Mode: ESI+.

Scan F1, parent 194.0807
abundant (over 30%): 135.0437 [C8H7O2+ (C2H5NO lost)], 194.0796 [precursor] | less abundant (5 to 30%): 58.0653 [C3H8N+ (C7H4O3 lost)], 81.0333 [C5H5O+ (C5H7NO2 lost)], 98.0597 [C5H8NO+ (C5H4O2 lost)], 98.0961, 107.0489 [C7H7O+ (C3H5NO2 lost)], 108.9608, 120.0805 [C8H10N+ (C2H2O3 lost)], 135.0029, 148.0749 [C9H10NO+ (CH2O2 lost)], 148.1114, 152.0702 [C8H10NO2+ (C2H2O lost)], 153.0133, 166.0854 [C9H12NO2+ (CO lost)], 176.0692 [C10H10NO2+ (H2O lost)], 176.1056, 177.0537 [C10H9O3+ (NH3 lost)]
Annotation: Ion formula C10H12NO3+; adduct and structure open. Eluted at 7.4 min.

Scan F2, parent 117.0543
abundant (over 30%): 69.0334 [C4H5O+ (CH4O2 lost)], 71.0490 [C4H7O+ (CH2O2 lost)], 99.0438 [C5H7O2+ (H2O lost)] | less abundant (5 to 30%): 53.0389 [C4H5+ (CH2O2 + H2O lost)], 57.0337 [C3H5O+ (C2H4O2 lost)], 73.0282 [C3H5O2+ (C2H4O lost)], 81.0333 [C5H5O+ (2 H2O lost)], 117.0543 [precursor]
Annotation: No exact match. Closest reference: Monomethyl glutaric acid, COC(=O)CCCC(=O)O ([M+H-H2O]+ 129.0546), shifted by -12.0000 (-C). That gives C5H9O3+. Treat the relationship as a lead only. Eluted at 7.0 min.

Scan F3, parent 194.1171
abundant (over 30%): 135.0436 [C8H7O2+ (C3H9N lost)], 194.1168 [precursor] | less abundant (5 to 30%): 58.0653 [C3H8N+ (C8H8O2 lost)], 81.0332 [C5H5O+ (C6H11NO lost)], 98.0598 [C5H8NO+ (C6H8O lost)], 98.0961 [C6H12N+ (C5H4O2 lost)], 106.0649 [C7H8N+ (C4H8O2 lost)], 107.0488 [C7H7O+ (C4H9NO lost)], 108.9608, 120.0805 [C8H10N+ (C3H6O2 lost)], 134.0595 [C8H8NO+ (C3H8O lost)], 148.0749 [C9H10NO+ (C2H6O lost)], 148.1114 [C10H14N+ (CH2O2 lost)], 152.0701 [C8H10NO2+ (C3H6 lost)], 153.0132, 166.0854 [C9H12NO2+ (C2H4 lost)], 176.0694, 176.1059 [C11H14NO+ (H2O lost)]
Annotation: Ion formula C11H16NO2+; adduct and structure open. Eluted at 7.4 min.

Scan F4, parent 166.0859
abundant (over 30%): 120.0804 [C8H10N+ (CH2O2 lost)] | less abundant (5 to 30%): 81.0333 [C5H5O+ (C4H7NO lost)], 103.0539 [C8H7+ (CH5NO2 lost)], 121.0644 [C8H9O+ (CH3NO lost)], 142.9666, 166.0852 [precursor] | low abundance (up to 5%): 96.0442 [C5H6NO+ (C4H6O lost)], 124.0753 [C7H10NO+ (C2H2O lost)], 138.0544 [C7H8NO2+ (C2H4 lost)], 148.0752 [C9H10NO+ (H2O lost)]
Annotation: Ion formula C9H12NO2+; adduct and structure open. Eluted at 6.7 min.

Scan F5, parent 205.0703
abundant (over 30%): 69.0334 [C4H5O+ (C4H8O5 lost)], 81.0333 [C5H5O+ (C3H8O5 lost)], 85.0282 [C4H5O2+ (C4H8O4 lost)], 97.0282 [C5H5O2+ (C3H8O4 lost)], 99.0438 [C5H7O2+ (C3H6O4 lost)], 109.0282 [C6H5O2+ (C2H8O4 lost)], 127.0387 [C6H7O3+ (C2H6O3 lost)], 163.9399 | less abundant (5 to 30%): 55.0180 [C3H3O+ (C5H10O5 lost)], 55.9346, 71.0490 [C4H7O+ (C4H6O5 lost)], 83.0490 [C5H7O+ (C3H6O5 lost)], 87.0439 [C4H7O2+ (C4H6O4 lost)], 117.0544 [C5H9O3+ (C3H4O3 lost)], 128.9503, 159.0803, 188.0703, 205.0685 [precursor]
Annotation: Ion formula C8H13O6+; adduct and structure open. Eluted at 6.9 min.

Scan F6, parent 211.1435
abundant (over 30%): 70.0650 [C4H8N+ (C7H11NO2 lost)], 86.0962 [C5H12N+ (C6H7NO2 lost)], 211.1438 [precursor] | less abundant (5 to 30%): 67.0542 [C5H7+ (C6H12N2O2 lost)], 91.0539 [C7H7+ (C4H12N2O2 lost)], 95.0489 [C6H7O+ (C5H12N2O lost)], 98.0598 [C5H8NO+ (C6H11NO lost)], 113.9634, 137.0596 [C8H9O2+ (C3H10N2 lost)], 141.9854, 146.9734, 165.0544, 165.0903 [C10H13O2+ (CH6N2 lost)], 169.9910, 183.1489 [C10H19N2O+ (CO lost)], 193.0491, 193.0855, 193.9724
Annotation: Ion formula C11H19N2O2+; adduct and structure open. Eluted at 6.6 min.
Possible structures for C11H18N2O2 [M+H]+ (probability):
  Cyclo(proline-leucine), CC(C)CC1NC(=O)C2CCCN2C1=O: 0.26
  not listed: 0.74

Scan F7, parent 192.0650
abundant (over 30%): 123.9641, 146.0596 [C9H8NO+ (CH2O2 lost)] | less abundant (5 to 30%): 105.9535, 146.9800, 174.0542 [C10H8NO2+ (H2O lost)], 192.0637 [precursor] | low abundance (up to 5%): 64.9272, 133.9662, 146.0276, 164.1064
Annotation: C10H10NO3+; most likely C10H9NO3 as [M+H]+. No structure assigned. Eluted at 7.5 min.
Possible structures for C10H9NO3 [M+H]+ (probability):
  (2-oxo-2,3-dihydro-1H-indol-3-yl)acetic acid, O=C(O)CC1C(O)=Nc2ccccc21: 0.19
  5-hydroxyindole-3-acetic acid, O=C(O)Cc1c[nH]c2ccc(O)cc12: 0.03
  not listed: 0.78

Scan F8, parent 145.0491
abundant (over 30%): 99.0438 [C5H7O2+ (CH2O2 lost)], 121.9659, 127.0387 [C6H7O3+ (H2O lost)], 145.0492 [precursor] | less abundant (5 to 30%): 53.0388 [C4H5+ (C2H4O4 lost)], 62.9291, 71.0490 [C4H7O+ (C2H2O3 lost)], 81.0333 [C5H5O+ (CH2O2 + H2O lost)], 85.0281 [C4H5O2+ (C2H4O2 lost)], 87.0074 [C3H3O3+ (C3H6O lost)], 103.9553, 122.0189
Annotation: Ion formula C6H9O4+; adduct and structure open. Eluted at 6.6 min.

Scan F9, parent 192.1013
abundant (over 30%): 123.9641, 146.0596 [C9H8NO+ (C2H6O lost)], 192.1012 [precursor] | less abundant (5 to 30%): 64.9272, 105.9536, 146.9799, 164.1063 [C10H14NO+ (CO lost)], 174.0543 | low abundance (up to 5%): 81.0333 [C5H5O+ (C6H9NO lost)], 105.9626
Annotation: Ion formula C11H14NO2+; adduct and structure open. Eluted at 7.5 min.

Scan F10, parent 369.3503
abundant (over 30%): 67.0543 [C5H7+], 81.0699 [C6H9+], 93.0697 [C7H9+], 95.0854 [C7H11+], 107.0856 [C8H11+], 109.1009 [C8H13+], 135.1170 [C10H15+], 147.1166 [C11H15+], 161.1322 [C12H17+], 369.3501 [precursor] | less abundant (5 to 30%): 55.0544 [C4H7+], 69.0698 [C5H9+], 79.0540 [C6H7+], 91.0539 [C7H7+], 105.0697 [C8H9+], 119.0850 [C9H11+], 133.1011 [C10H13+], 277.2169
Annotation: Ion formula C27H45+; adduct and structure open. Class: Steroids and steroid derivatives. Eluted at 7.1 min.

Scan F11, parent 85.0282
abundant (over 30%): 85.0282 [precursor] | less abundant (5 to 30%): 57.0337 [C3H5O+ (CO lost)] | low abundance (up to 5%): 55.0180 [C3H3O+ (CH2O lost)], 56.0497, 56.9650, 57.0531, 67.0541
Annotation: Ion formula C4H5O2+; adduct and structure open. Eluted at 7.2 min.

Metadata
Source: Mus musculus
Mass spectrometer: Q Exactive
Study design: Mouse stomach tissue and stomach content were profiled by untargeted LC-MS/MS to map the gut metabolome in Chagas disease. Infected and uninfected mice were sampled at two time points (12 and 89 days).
Material: stomach tissue
Method: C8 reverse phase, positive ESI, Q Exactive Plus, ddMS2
Study: Mice GIMap Stomach Positive
Repository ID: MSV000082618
